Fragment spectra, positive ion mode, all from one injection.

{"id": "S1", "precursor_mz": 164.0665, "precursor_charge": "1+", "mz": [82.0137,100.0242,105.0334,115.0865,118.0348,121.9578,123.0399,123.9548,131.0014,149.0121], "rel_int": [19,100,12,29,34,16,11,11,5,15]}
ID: Unassigned. Elutes at 197 s.

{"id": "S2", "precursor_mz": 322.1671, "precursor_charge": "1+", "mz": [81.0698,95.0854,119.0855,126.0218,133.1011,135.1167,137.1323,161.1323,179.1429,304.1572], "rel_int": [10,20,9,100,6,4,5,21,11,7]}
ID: Likely formula C14H27NO5S ([M+H]+, ion C14H28NO5S+). Class: Fatty Acyls. Elutes at 197 s.
Ranked candidates for C14H27NO5S [M+H]+: CC(=O)CCCCCCCCCC(=O)NCCS(=O)(=O)O (in silico) 0.17 | something else 0.83
Peaks: 81.0698 C6H9+ | 95.0854 C7H11+ | 119.0855 C9H11+ | 126.0218 C2H8NO3S+ | 133.1011 C10H13+ | 135.1167 C10H15+ | 137.1323 C10H17+ | 161.1323 C12H17+ | 179.1429 C12H19O+ | 304.1572 C14H26NO4S+ (loss of H2O)

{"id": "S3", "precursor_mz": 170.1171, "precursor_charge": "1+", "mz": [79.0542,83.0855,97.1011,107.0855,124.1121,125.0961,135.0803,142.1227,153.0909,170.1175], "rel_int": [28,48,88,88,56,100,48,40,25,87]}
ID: Ion formula C9H16NO2+; adduct and structure open. Elutes at 198 s.
Peaks: 79.0542 C6H7+ (loss of C3H9NO2) | 83.0855 C6H11+ (loss of C3H5NO2) | 97.1011 C7H13+ (loss of C2H3NO2) | 107.0855 C8H11+ (loss of CH5NO2) | 124.1121 C8H14N+ (loss of CH2O2) | 125.0961 C8H13O+ (loss of CH3NO) | 135.0803 C9H11O+ (loss of H2O + NH3) | 142.1227 C8H16NO+ (loss of CO) | 153.0909 C9H13O2+ (loss of NH3) | 170.1175 C9H16NO2+ (precursor)

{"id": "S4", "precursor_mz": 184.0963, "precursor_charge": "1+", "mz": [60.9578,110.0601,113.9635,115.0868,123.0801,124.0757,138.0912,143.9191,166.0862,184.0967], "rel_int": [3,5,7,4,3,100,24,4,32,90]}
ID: Likely formula C9H13NO3 ([M+H]+, ion C9H14NO3+). Elutes at 199 s.
Peaks: 110.0601 C6H8NO+ (loss of C3H6O2) | 124.0757 C7H10NO+ (loss of C2H4O2) | 138.0912 C8H12NO+ (loss of CH2O2) | 166.0862 C9H12NO2+ (loss of H2O) | 184.0967 C9H14NO3+ (precursor)

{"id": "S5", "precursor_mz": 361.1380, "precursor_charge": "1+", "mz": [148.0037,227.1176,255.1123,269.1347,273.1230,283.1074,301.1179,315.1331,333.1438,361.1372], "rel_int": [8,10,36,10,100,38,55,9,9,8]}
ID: Likely formula C18H20N2O6 ([M+H]+, ion C18H21N2O6+). Elutes at 200 s.
Ranked candidates for C18H20N2O6 [M+H]+: CC1=C(CCC(=O)O)C(=Cc2[nH]c(C=O)c(C)c2CCC(=O)O)NC1=O (in silico) 0.09 | Cc1c(-c2[nH]c(C=O)c(CCC(=O)O)c2C)[nH]c(C=O)c1CCC(=O)O (in silico) 0.03 | Cc1c(C=O)[nH]c(-c2[nH]c(C=O)c(C)c2CCC(=O)O)c1CCC(=O)O (in silico) 0.03 | something else 0.85
Peaks: 227.1176 C14H15N2O+ | 255.1123 C15H15N2O2+ | 273.1230 C15H17N2O3+ (loss of C3H4O3) | 283.1074 C16H15N2O3+ (loss of C2H6O3) | 301.1179 C16H17N2O4+ (loss of C2H4O2) | 315.1331 C17H19N2O4+ (loss of CH2O2) | 333.1438 C17H21N2O5+ (loss of CO) | 361.1372 C18H21N2O6+ (precursor)

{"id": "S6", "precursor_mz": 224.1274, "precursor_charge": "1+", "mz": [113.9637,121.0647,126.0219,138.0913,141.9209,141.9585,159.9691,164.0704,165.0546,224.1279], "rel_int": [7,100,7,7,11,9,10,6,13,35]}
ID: Ion formula C12H18NO3+; adduct and structure open. Elutes at 202 s.
Peaks: 121.0647 C8H9O+ | 138.0913 C8H12NO+ (loss of C4H6O2) | 164.0704 C9H10NO2+ (loss of C3H8O) | 165.0546 C9H9O3+ (loss of C3H9N) | 224.1279 C12H18NO3+ (precursor)

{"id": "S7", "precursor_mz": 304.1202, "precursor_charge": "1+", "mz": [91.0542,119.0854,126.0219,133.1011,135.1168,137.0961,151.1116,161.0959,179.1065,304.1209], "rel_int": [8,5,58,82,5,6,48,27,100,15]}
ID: Ion formula C13H22NO5S+; adduct and structure open. Elutes at 203 s.
Peaks: 91.0542 C7H7+ | 119.0854 C9H11+ | 126.0219 C2H8NO3S+ | 133.1011 C10H13+ | 135.1168 C10H15+ | 137.0961 C9H13O+ | 151.1116 C10H15O+ | 161.0959 C11H13O+ | 179.1065 C11H15O2+ | 304.1209 C13H22NO5S+ (precursor)

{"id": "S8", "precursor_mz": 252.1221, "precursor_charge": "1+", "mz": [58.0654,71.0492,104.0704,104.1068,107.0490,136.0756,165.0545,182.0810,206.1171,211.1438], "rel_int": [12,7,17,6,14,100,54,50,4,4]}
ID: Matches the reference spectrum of Tyr-C4:0. Formula C13H17NO4, ion [M+H]+, structure CCCC(=O)NC(Cc1ccc(O)cc1)C(=O)O. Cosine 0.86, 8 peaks. Elutes at 205 s.
Peaks: 71.0492 C4H7O+ (piece *C(=O)CCC) | 136.0756 C8H10NO+ tyrosine immonium | 165.0545 C9H9O3+ (piece *C(Cc1ccc(O)cc1)C(=O)O) | 182.0810 C9H12NO3+ (piece *NC(Cc1ccc(O)cc1)C(=O)O) | 206.1171 C12H16NO2+ (loss of CH2O2)

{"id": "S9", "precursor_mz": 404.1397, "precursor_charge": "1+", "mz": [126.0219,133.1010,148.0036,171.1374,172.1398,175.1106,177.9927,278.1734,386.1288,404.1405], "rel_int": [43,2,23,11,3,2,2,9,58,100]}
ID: Unassigned. Elutes at 206 s.

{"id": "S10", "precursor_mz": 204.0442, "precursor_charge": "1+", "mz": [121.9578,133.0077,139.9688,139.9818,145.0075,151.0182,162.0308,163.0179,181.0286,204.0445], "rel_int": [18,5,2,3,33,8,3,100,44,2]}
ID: Unassigned. Elutes at 209 s.

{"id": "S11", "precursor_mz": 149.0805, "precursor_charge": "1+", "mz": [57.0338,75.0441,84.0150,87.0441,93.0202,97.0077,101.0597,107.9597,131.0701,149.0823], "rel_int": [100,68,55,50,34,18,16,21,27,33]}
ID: Ion formula C6H13O4+; adduct and structure open. Elutes at 213 s.
Peaks: 57.0338 C3H5O+ (loss of C3H8O3) | 75.0441 C3H7O2+ (loss of C3H6O2) | 87.0441 C4H7O2+ (loss of C2H6O2) | 101.0597 C5H9O2+ (loss of CH4O2) | 131.0701 C6H11O3+ (loss of H2O) | 149.0823 C6H13O4+ (precursor)

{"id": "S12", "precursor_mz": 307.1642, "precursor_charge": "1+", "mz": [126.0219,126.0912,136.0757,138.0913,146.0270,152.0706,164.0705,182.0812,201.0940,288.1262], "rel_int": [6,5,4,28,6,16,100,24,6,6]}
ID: Ion formula C16H23N2O4+; adduct and structure open. Elutes at 213 s.
Peaks: 126.0912 C7H12NO+ | 136.0757 C8H10NO+ | 138.0913 C8H12NO+ | 152.0706 C8H10NO2+ | 164.0705 C9H10NO2+ | 182.0812 C9H12NO3+

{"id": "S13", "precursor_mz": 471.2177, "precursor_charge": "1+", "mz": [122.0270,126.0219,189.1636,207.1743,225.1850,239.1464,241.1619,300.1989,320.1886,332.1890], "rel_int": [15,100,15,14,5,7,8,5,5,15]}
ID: No confident match or formula. Elutes at 216 s.

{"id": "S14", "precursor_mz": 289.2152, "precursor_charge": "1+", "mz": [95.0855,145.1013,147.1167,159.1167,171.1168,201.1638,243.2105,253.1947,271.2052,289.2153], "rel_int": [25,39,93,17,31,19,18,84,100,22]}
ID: Ion formula C19H29O2+; adduct and structure open. Elutes at 216 s.
Peaks: 95.0855 C7H11+ | 145.1013 C11H13+ | 147.1167 C11H15+ | 159.1167 C12H15+ | 171.1168 C13H15+ | 201.1638 C15H21+ (loss of C4H8O2) | 243.2105 C18H27+ (loss of CH2O2) | 253.1947 C19H25+ (loss of 2 H2O) | 271.2052 C19H27O+ (loss of H2O) | 289.2153 C19H29O2+ (precursor)

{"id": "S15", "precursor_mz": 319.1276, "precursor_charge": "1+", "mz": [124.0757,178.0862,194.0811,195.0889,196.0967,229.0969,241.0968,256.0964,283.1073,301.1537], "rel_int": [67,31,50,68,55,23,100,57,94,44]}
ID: Likely formula C16H18N2O5 ([M+H]+, ion C16H19N2O5+). Elutes at 216 s.
Ranked candidates for C16H18N2O5 [M+H]+: C=CC1=C(C)C(=O)NC1(O)C=C1NC(=O)C(CCC(=O)O)=C1C 0.14 | C=CC1=C(C)C(O)(C=C2NC(=O)C(CCC(=O)O)=C2C)NC1=O 0.04 | C=CC1=C(C)C(=O)NC1=CC1(O)NC(=O)C(CCC(=O)O)=C1C 0.04 | something else 0.78
Peaks: 124.0757 C7H10NO+ | 178.0862 C10H12NO2+ | 194.0811 C10H12NO3+ | 195.0889 C10H13NO3+• | 196.0967 C10H14NO3+ | 229.0969 C13H13N2O2+ (loss of C3H6O3) | 241.0968 C14H13N2O2+ (loss of C2H6O3) | 256.0964 C15H14NO3+ (loss of CH5NO2) | 283.1073 C16H15N2O3+ (loss of 2 H2O)

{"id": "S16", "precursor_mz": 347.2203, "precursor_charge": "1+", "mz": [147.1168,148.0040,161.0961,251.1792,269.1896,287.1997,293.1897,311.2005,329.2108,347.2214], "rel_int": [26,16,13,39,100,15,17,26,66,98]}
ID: Ion formula C21H31O4+; adduct and structure open. Class: Steroids and steroid derivatives. Elutes at 218 s.
Peaks: 147.1168 C11H15+ | 161.0961 C11H13O+ | 251.1792 C19H23+ (loss of C2H8O4) | 269.1896 C19H25O+ (loss of C2H6O3) | 287.1997 C19H27O2+ (loss of C2H4O2) | 293.1897 C21H25O+ (loss of 3 H2O) | 311.2005 C21H27O2+ (loss of 2 H2O) | 329.2108 C21H29O3+ (loss of H2O) | 347.2214 C21H31O4+ (precursor)

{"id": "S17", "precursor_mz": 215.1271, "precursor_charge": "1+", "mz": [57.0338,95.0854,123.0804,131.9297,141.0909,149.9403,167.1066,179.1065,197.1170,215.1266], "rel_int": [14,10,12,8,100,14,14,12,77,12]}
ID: Likely formula C11H18O4 ([M+H]+, ion C11H19O4+). Elutes at 220 s.
Peaks: 57.0338 C3H5O+ | 95.0854 C7H11+ | 123.0804 C8H11O+ (loss of C3H8O3) | 141.0909 C8H13O2+ (loss of C3H6O2) | 167.1066 C10H15O2+ (loss of CH4O2) | 179.1065 C11H15O2+ (loss of 2 H2O) | 197.1170 C11H17O3+ (loss of H2O) | 215.1266 C11H19O4+ (precursor)

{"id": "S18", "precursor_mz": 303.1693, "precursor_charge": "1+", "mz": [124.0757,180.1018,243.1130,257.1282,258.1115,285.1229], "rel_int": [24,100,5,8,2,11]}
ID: Tentative composition C17H23N2O3+. Elutes at 221 s.
Peaks: 124.0757 C7H10NO+ | 180.1018 C10H14NO2+ | 243.1130 C14H15N2O2+ (loss of C3H8O) | 257.1282 C15H17N2O2+ (loss of C2H6O)

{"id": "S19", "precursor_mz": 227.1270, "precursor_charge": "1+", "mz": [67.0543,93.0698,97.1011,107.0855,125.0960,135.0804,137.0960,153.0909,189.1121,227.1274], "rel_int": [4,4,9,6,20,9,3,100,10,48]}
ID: Ion formula C12H19O4+; adduct and structure open. Elutes at 222 s.
Peaks: 67.0543 C5H7+ | 97.1011 C7H13+ | 107.0855 C8H11+ | 125.0960 C8H13O+ | 135.0804 C9H11O+ (loss of C3H8O3) | 153.0909 C9H13O2+ (loss of C3H6O2) | 189.1121 C9H17O4+ (loss of C3H2) | 227.1274 C12H19O4+ (precursor)

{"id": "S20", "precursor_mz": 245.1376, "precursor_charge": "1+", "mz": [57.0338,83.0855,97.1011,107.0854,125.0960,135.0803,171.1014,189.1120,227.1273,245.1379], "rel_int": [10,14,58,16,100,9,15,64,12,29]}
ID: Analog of Diethyl 2-methyl-3-oxosuccinate (CCOC(=O)C(=O)C(C)C(=O)OCC); mass difference +42.0470, +C3H6. Formula C12H20O5, [M+H]+. The scaffold is a hypothesis. Elutes at 222 s.
Peaks: 57.0338 C3H5O+ | 83.0855 C6H11+ | 97.1011 C7H13+ | 107.0854 C8H11+ | 125.0960 C8H13O+ | 135.0803 C9H11O+ | 171.1014 C9H15O3+ (loss of C3H6O2) | 189.1120 C9H17O4+ (loss of C3H4O) | 245.1379 C12H21O5+ (precursor)

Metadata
Organism: Panthera leo
MS platform: Q Exactive
Preparation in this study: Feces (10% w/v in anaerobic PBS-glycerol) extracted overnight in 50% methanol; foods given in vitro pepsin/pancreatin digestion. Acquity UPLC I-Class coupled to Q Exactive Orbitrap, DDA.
Material: feces
Method: LC-MS/MS, Q Exactive, DDA
Extract: 50% methanol
Data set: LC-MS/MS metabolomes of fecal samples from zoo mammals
